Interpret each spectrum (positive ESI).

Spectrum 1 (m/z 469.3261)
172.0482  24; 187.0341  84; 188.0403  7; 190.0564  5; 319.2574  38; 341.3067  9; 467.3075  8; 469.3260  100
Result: C28H46NaO4+; most likely C28H46O4 as [M+Na]+. No structure assigned. Likely class: Prenol lipids. This ion alone may not settle the call. Estimated probability 0.92. Retention 505 s.
Annotated peaks: 469.3260 = precursor; 187.0341 = C9H8NaO3+

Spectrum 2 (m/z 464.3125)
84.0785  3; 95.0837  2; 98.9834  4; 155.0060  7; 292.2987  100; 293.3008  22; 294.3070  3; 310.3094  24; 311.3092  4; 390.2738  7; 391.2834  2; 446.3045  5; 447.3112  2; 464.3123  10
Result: C23H47NO6P+; most likely C23H46NO6P as [M+H]+. No structure assigned. Likely class: Glycerophospholipids. Estimated probability 0.99. Retention 408 s.
Chance of each structure for C23H46NO6P [M+H]+: CCCCCC=CCC=CCCCCCCCCNCCOP(=O)(O)OCC(O)CO (in silico) 0.14; something else 0.86
Annotated peaks: 464.3123 = precursor; 390.2738 = C20H41NO4P+ (C3H6O2 lost); 310.3094 = C20H40NO+; 292.2987 = C20H38N+

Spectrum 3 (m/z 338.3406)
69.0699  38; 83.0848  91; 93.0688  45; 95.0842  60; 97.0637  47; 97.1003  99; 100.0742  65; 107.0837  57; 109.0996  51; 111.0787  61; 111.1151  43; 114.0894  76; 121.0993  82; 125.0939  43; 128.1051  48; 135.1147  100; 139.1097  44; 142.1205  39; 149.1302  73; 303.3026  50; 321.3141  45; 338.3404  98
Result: Composition C22H44NO+; not identified further. Likely class: Fatty Acyls. Estimated probability 1.00. Retention 553 s.
Annotated peaks: 338.3404 = precursor; 321.3141 = C22H41O+ (NH3 lost); 303.3026 = C22H39+ (H2O + NH3 lost); 149.1302 = C11H17+; 142.1205 = C8H16NO+; 139.1097 = C9H15O+; 135.1147 = C10H15+; 128.1051 = C7H14NO+; 125.0939 = C8H13O+; 121.0993 = C9H13+; 114.0894 = C6H12NO+; 111.1151 = C8H15+; 111.0787 = C7H11O+; 109.0996 = C8H13+; 107.0837 = C8H11+; 100.0742 = C5H10NO+; 97.1003 = C7H13+; 97.0637 = C6H9O+; 95.0842 = C7H11+; 93.0688 = C7H9+; 83.0848 = C6H11+; 69.0699 = C5H9+

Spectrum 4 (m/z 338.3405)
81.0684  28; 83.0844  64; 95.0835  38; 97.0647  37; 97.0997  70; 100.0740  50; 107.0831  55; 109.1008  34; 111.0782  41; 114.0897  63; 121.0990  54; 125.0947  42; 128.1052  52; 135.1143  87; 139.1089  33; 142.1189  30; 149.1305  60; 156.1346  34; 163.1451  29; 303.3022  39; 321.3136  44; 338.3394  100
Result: Composition C22H44NO+; not identified further. Estimated probability 1.00. Retention 551 s.
Annotated peaks: 338.3394 = precursor; 321.3136 = C22H41O+ (NH3 lost); 303.3022 = C22H39+ (H2O + NH3 lost); 163.1451 = C12H19+; 149.1305 = C11H17+; 139.1089 = C9H15O+; 135.1143 = C10H15+; 128.1052 = C7H14NO+; 125.0947 = C8H13O+; 121.0990 = C9H13+; 114.0897 = C6H12NO+; 111.0782 = C7H11O+; 109.1008 = C8H13+; 107.0831 = C8H11+; 100.0740 = C5H10NO+; 97.0997 = C7H13+; 97.0647 = C6H9O+; 95.0835 = C7H11+; 83.0844 = C6H11+; 81.0684 = C6H9+

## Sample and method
Organism: Mus musculus
Mass spectrometer: impact
Method: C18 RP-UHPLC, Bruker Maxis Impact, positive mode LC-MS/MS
